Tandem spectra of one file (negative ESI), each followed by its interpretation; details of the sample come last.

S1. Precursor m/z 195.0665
59.0138[0.093] (C2H3O2- (C8H8O2 lost))
81.0347[0.019]
91.0553[0.032]
107.0869[0.108] (C8H11- (C2O4 lost))
109.0661[0.155] (C7H9O- (C3H2O3 lost))
110.0694[0.010]
111.0452[0.016]
135.0664[0.020]
150.0326[0.014]
151.0767[1.000] (C9H11O2- (CO2 lost))
152.0802[0.088]
195.0664[0.534] (C10H11O4- (precursor))
Annotation: Ion C10H11O4-, likely [M-H]- of C10H12O4; structure open. Estimated probability 0.95. Energy setting: 27.5.
Chance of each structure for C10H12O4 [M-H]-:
1-(2,4,6-trihydroxyphenyl)butan-1-one, CCCC(=O)c1c(O)cc(O)cc1O 0.23
Phlorisobutyrophenone, CC(C)C(=O)c1c(O)cc(O)cc1O 0.14
2-methyl-2-(2,4,6-trihydroxyphenyl)propanal, CC(C)(C=O)c1c(O)cc(O)cc1O 0.05
1-(2,4,6-trihydroxyphenyl)butan-2-one, CCC(=O)Cc1c(O)cc(O)cc1O 0.03
other 0.55

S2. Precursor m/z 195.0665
59.0138[0.098] (C2H3O2- (C8H8O2 lost))
65.0033[0.014] (C4HO- (C6H10O3 lost))
81.0347[0.133] (C5H5O- (C5H6O3 lost))
83.0139[0.013] (C4H3O2- (C6H8O2 lost))
85.0660[0.016]
87.0454[0.019] (C4H7O2- (C6H4O2 lost))
107.0140[0.011]
107.0507[0.007] (C7H7O- (C3H4O3 lost))
109.0661[0.058] (C7H9O- (C3H2O3 lost))
111.0454[0.100] (C6H7O2- (C4H4O2 lost))
125.0247[0.049] (C6H5O3- (C4H6O lost))
127.0770[0.011]
133.0664[0.020] (C9H9O- (CH2O3 lost))
135.0667[0.015]
136.0534[0.027]
150.0324[0.010]
151.0043[0.016]
151.0767[0.662] (C9H11O2- (CO2 lost))
152.0802[0.050]
153.0557[0.007]
160.8424[0.008]
177.0559[0.023] (C10H9O3- (H2O lost))
180.0431[0.009]
195.0665[1.000] (C10H11O4- (precursor))
Annotation: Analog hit: phlorisovalerophenone | CC(C)CC(=O)c1c(O)cc(O)cc1O | [M-H]- | delta -14.0157 | -CH2. Ion C10H11O4-, neutral C10H12O4. Reads as one CH2 fewer (demethylated form or lower homolog). The link is tentative. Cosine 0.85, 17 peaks. Energy setting: 27.5.

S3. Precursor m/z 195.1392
59.0138[0.281] (C2H3O2- (C10H16 lost))
60.0172[0.006]
61.9882[0.012]
66.0349[0.015]
71.0139[0.007]
79.0191[0.008]
81.0346[0.006]
83.0504[0.007]
85.0296[0.009]
110.0251[0.007]
111.0454[0.006]
122.0374[0.005]
123.0084[0.006]
123.0454[0.005]
123.0817[0.006]
125.0244[0.010]
135.0665[0.041]
150.0326[0.014]
151.0040[0.008]
151.0398[0.008]
151.0766[0.008]
151.1133[0.006]
160.8423[0.046]
165.0197[0.014]
165.0555[0.014]
177.0558[0.013]
177.1288[0.032] (C12H17O- (H2O lost))
180.0437[0.016]
195.1391[1.000] (C12H19O2- (precursor))
Annotation: Composition C12H19O2-; not identified further. Estimated probability 0.95. Energy setting: 27.5.

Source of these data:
Species named by the depositors: Hypericum longistylum
Acquired on: Q Exactive
Title: Reference metabolome of Hypericum longistylum, several tissues, redundant spectra removed
